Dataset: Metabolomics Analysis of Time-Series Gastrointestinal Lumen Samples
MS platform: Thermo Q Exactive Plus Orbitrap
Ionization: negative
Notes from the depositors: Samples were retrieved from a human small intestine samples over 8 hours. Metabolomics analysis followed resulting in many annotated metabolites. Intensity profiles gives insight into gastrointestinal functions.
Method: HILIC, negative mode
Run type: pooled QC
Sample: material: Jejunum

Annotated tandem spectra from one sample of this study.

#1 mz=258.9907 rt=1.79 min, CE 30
96.9583 31
135.0437 177 C8H7O2-
179.0334 999 C9H7O4- loss of SO3
258.9902 146 C9H7O7S- precursor
What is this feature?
Ion C9H7O7S-, likely [M-H]- of C9H8O7S; structure open.

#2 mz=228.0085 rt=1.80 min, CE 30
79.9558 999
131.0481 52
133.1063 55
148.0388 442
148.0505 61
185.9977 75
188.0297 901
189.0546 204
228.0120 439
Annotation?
No annotation.

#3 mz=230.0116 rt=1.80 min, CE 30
79.9557 26
117.9274 24
150.0544 999 C8H8NO2- loss of SO3
230.0117 553 C8H8NO5S- precursor
What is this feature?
Ion C8H8NO5S-, likely [M-H]- of C8H9NO5S; structure open.
Possible structures for C8H9NO5S [M-H]- (probability): Paracetamol sulfate, CC(=O)Nc1ccc(OS(=O)(=O)O)cc1: 14%; Benzeneacetamide-4-O-sulphate, NC(=O)Cc1ccc(OS(=O)(=O)O)cc1: 4%; something else: 82%

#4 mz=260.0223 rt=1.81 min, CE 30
79.9558 100
165.0419 389
180.0366 76
180.0650 999 C9H10NO3- loss of SO3
260.0222 530 C9H10NO6S- precursor
Identity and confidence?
Ion C9H10NO6S-, likely [M-H]- of C9H11NO6S; structure open.
Possible structures for C9H11NO6S [M-H]- (probability): (4-acetamido-2-methoxyphenyl) hydrogen sulfate, COc1cc(NC(C)=O)ccc1OS(=O)(=O)O: 33%; something else: 67%

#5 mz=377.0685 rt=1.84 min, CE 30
107.0488 19
119.0484 21
165.0547 19
189.0548 20
253.1227 127 C17H17O2-
297.1121 915 C18H17O4- loss of SO3
297.1436 25
377.0685 999 C18H17O7S- precursor
Which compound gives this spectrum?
Ion C18H17O7S-, likely [M-H]- of C18H18O7S; structure open.
Possible structures for C18H18O7S [M-H]- (probability): Enterolactone 3''-sulfate, O=C1OCC(Cc2cccc(OS(=O)(=O)O)c2)C1Cc1cccc(O)c1: 27%; Enterolactone 3'-sulfate, O=C1OCC(Cc2cccc(O)c2)C1Cc1cccc(OS(=O)(=O)O)c1: 27%; something else: 46%

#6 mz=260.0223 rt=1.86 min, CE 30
79.9556 139
165.0415 421
180.0650 999 C9H10NO3- loss of SO3
260.0222 598 C9H10NO6S- precursor
Best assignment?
Ion C9H10NO6S-, likely [M-H]- of C9H11NO6S; structure open.
Possible structures for C9H11NO6S [M-H]- (probability): (4-acetamido-2-methoxyphenyl) hydrogen sulfate, COc1cc(NC(C)=O)ccc1OS(=O)(=O)O: 33%; something else: 67%

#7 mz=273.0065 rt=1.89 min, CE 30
96.9586 58 HO4S-
134.0353 101
149.0588 117 C9H9O2-
178.0254 162
193.0491 999 C10H9O4- loss of SO3
273.0058 141 C10H9O7S- precursor
Identity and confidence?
Ion C10H9O7S-, likely [M-H]- of C10H10O7S; structure open.
Possible structures for C10H10O7S [M-H]- (probability): ferulic acid 4-sulfate, COc1cc(C=CC(=O)O)ccc1OS(=O)(=O)O: 48%; Isoferulic acid 3-sulfate, COc1ccc(C=CC(=O)O)cc1OS(=O)(=O)O: 9%; something else: 43%

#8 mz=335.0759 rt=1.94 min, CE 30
93.0329 56 C6H5O-
135.0434 214 C8H7O2-
161.0227 999 C9H5O3-
173.0438 189 C7H9O5-
179.0334 157 C9H7O4-
198.9855 29
335.0757 725 C16H15O8- precursor
Which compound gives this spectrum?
Ion C16H15O8-, likely [M-H]- of C16H16O8; structure open.
Possible structures for C16H16O8 [M-H]- (probability): 3-Caffeoylquinic acid lactone, O=C(C=Cc1ccc(O)c(O)c1)OC1CC2(O)CC(OC2=O)C1O: 10%; 4-Caffeoyl-1,5-quinide, O=C(C=Cc1ccc(O)c(O)c1)OC1C(O)CC2(O)CC1OC2=O: 9%; 4-o-caffeoylshikimic acid, O=C(C=Cc1ccc(O)c(O)c1)OC1C(O)C=C(C(=O)O)CC1O: 4%; Dactylifric acid, O=C(C=Cc1ccc(O)c(O)c1)OC1C=C(C(=O)O)CC(O)C1O: 4%; O=C(C=Cc1ccc(O)c(O)c1)OC1CC2(O)CC(O)C1OC2=O: 3%; something else: 70%

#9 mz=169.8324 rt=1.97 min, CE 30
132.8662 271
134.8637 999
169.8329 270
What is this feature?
Not annotated.

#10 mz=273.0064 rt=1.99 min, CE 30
96.9584 52 HO4S-
134.0356 79
149.0591 110 C9H9O2-
178.0256 155
193.0491 999 C10H9O4- loss of SO3
273.0064 127 C10H9O7S- precursor
What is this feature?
Ion C10H9O7S-, likely [M-H]- of C10H10O7S; structure open.
Possible structures for C10H10O7S [M-H]- (probability): ferulic acid 4-sulfate, COc1cc(C=CC(=O)O)ccc1OS(=O)(=O)O: 48%; Isoferulic acid 3-sulfate, COc1ccc(C=CC(=O)O)cc1OS(=O)(=O)O: 9%; something else: 43%

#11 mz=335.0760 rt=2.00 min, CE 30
93.0329 43 C6H5O-
135.0434 204 C8H7O2-
137.0228 20
161.0227 999 C9H5O3-
173.0437 111 C7H9O5-
179.0339 130 C9H7O4-
198.9603 21
198.9803 21
335.0757 610 C16H15O8- precursor
What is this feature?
Ion C16H15O8-, likely [M-H]- of C16H16O8; structure open. Likely class: Cinnamic acids and derivatives.
Possible structures for C16H16O8 [M-H]- (probability): 3-Caffeoylquinic acid lactone, O=C(C=Cc1ccc(O)c(O)c1)OC1CC2(O)CC(OC2=O)C1O: 10%; 4-Caffeoyl-1,5-quinide, O=C(C=Cc1ccc(O)c(O)c1)OC1C(O)CC2(O)CC1OC2=O: 9%; 4-o-caffeoylshikimic acid, O=C(C=Cc1ccc(O)c(O)c1)OC1C(O)C=C(C(=O)O)CC1O: 4%; Dactylifric acid, O=C(C=Cc1ccc(O)c(O)c1)OC1C=C(C(=O)O)CC(O)C1O: 4%; O=C(C=Cc1ccc(O)c(O)c1)OC1CC2(O)CC(O)C1OC2=O: 3%; something else: 70%

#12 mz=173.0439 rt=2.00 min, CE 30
59.0124 25
60.9915 36
67.0173 232 C4H3O-
69.0330 20
71.0123 85 C3H3O2-
93.0329 999 C6H5O- loss of CH4O4
111.0434 142 C6H7O2- loss of CH2O3
112.9866 31
136.8618 87
154.9455 24
173.0442 197 C7H9O5- precursor
Identity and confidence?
Composition C7H9O5-; not identified further.

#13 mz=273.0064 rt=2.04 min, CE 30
96.9584 45 HO4S-
134.0357 71
149.0590 116 C9H9O2-
178.0257 182
193.0490 999 C10H9O4- loss of SO3
273.0070 124 C10H9O7S- precursor
What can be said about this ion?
Ion C10H9O7S-, likely [M-H]- of C10H10O7S; structure open.
Possible structures for C10H10O7S [M-H]- (probability): ferulic acid 4-sulfate, COc1cc(C=CC(=O)O)ccc1OS(=O)(=O)O: 48%; Isoferulic acid 3-sulfate, COc1ccc(C=CC(=O)O)cc1OS(=O)(=O)O: 9%; something else: 43%

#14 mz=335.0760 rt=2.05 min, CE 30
135.0434 232 C8H7O2-
137.0230 23
161.0228 999 C9H5O3-
173.0439 95 C7H9O5-
179.0332 160 C9H7O4-
335.0758 646 C16H15O8- precursor
Best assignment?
Ion C16H15O8-, likely [M-H]- of C16H16O8; structure open. Likely class: Cinnamic acids and derivatives.
Possible structures for C16H16O8 [M-H]- (probability): 3-Caffeoylquinic acid lactone, O=C(C=Cc1ccc(O)c(O)c1)OC1CC2(O)CC(OC2=O)C1O: 10%; 4-Caffeoyl-1,5-quinide, O=C(C=Cc1ccc(O)c(O)c1)OC1C(O)CC2(O)CC1OC2=O: 9%; 4-o-caffeoylshikimic acid, O=C(C=Cc1ccc(O)c(O)c1)OC1C(O)C=C(C(=O)O)CC1O: 4%; Dactylifric acid, O=C(C=Cc1ccc(O)c(O)c1)OC1C=C(C(=O)O)CC(O)C1O: 4%; O=C(C=Cc1ccc(O)c(O)c1)OC1CC2(O)CC(O)C1OC2=O: 3%; something else: 70%

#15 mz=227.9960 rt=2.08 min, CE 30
79.9558 242
80.9635 92 HO3S-
146.0234 23
148.0386 965 C8H6NO2- loss of SO3
227.9959 999 C8H6NO5S- precursor
Which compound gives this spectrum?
Ion C8H6NO5S-, likely [M-H]- of C8H7NO5S; structure open.
Possible structures for C8H7NO5S [M-H]- (probability): (2-oxo-1,3-dihydroindol-5-yl) hydrogen sulfate, O=C1Cc2cc(OS(=O)(=O)O)ccc2N1: 24%; (5-hydroxy-1H-indol-6-yl) hydrogen sulfate, O=S(=O)(O)Oc1cc2[nH]ccc2cc1O: 6%; 5,6-dihydroxyindole-1-sulfonic acid, O=S(=O)(O)n1ccc2cc(O)c(O)cc21: 5%; something else: 65%

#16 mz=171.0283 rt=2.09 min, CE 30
65.0379 208 C5H5-
83.0486 329 C5H7O- loss of C2O4
92.0515 22
97.0646 101
99.0439 35
109.0278 177 C6H5O2- loss of CH2O3
127.0383 964 C6H7O3- loss of CO2
127.0750 30
134.8637 225
136.8613 198
153.0176 355 C7H5O4- loss of H2O
171.0289 999 C7H7O5- precursor
Best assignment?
Ion C7H7O5-, likely [M-H]- of C7H8O5; structure open.
Possible structures for C7H8O5 [M-H]- (probability): 3,4,5-trihydroxycyclohexa-1,3-diene-1-carboxylic acid, O=C(O)C1=CC(O)=C(O)C(O)C1: 7%; 3,4-dihydroxy-5-oxocyclohex-3-ene-1-carboxylic acid, O=C1CC(C(=O)O)CC(O)=C1O: 7%; 3-dehydroshikimate, O=C(O)C1=CC(=O)C(O)C(O)C1: 5%; something else: 81%

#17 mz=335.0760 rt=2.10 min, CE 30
93.0329 35
133.0267 24
135.0435 205 C8H7O2-
161.0227 999 C9H5O3-
173.0438 125 C7H9O5-
179.0332 155 C9H7O4-
335.0756 743 C16H15O8- precursor
Identity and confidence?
Ion C16H15O8-, likely [M-H]- of C16H16O8; structure open.
Possible structures for C16H16O8 [M-H]- (probability): 3-Caffeoylquinic acid lactone, O=C(C=Cc1ccc(O)c(O)c1)OC1CC2(O)CC(OC2=O)C1O: 10%; 4-Caffeoyl-1,5-quinide, O=C(C=Cc1ccc(O)c(O)c1)OC1C(O)CC2(O)CC1OC2=O: 9%; 4-o-caffeoylshikimic acid, O=C(C=Cc1ccc(O)c(O)c1)OC1C(O)C=C(C(=O)O)CC1O: 4%; Dactylifric acid, O=C(C=Cc1ccc(O)c(O)c1)OC1C=C(C(=O)O)CC(O)C1O: 4%; O=C(C=Cc1ccc(O)c(O)c1)OC1CC2(O)CC(O)C1OC2=O: 3%; something else: 70%

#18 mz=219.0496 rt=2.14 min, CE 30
81.0024 116
83.0486 999 C5H7O-
93.0329 122 C6H5O-
128.0899 124
145.0491 852 C6H9O4- loss of C2H2O3
159.9912 112
173.0437 208 C7H9O5- loss of CH2O2
199.0412 291
What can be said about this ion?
Best ion formula, uncertain: C8H11O7-.
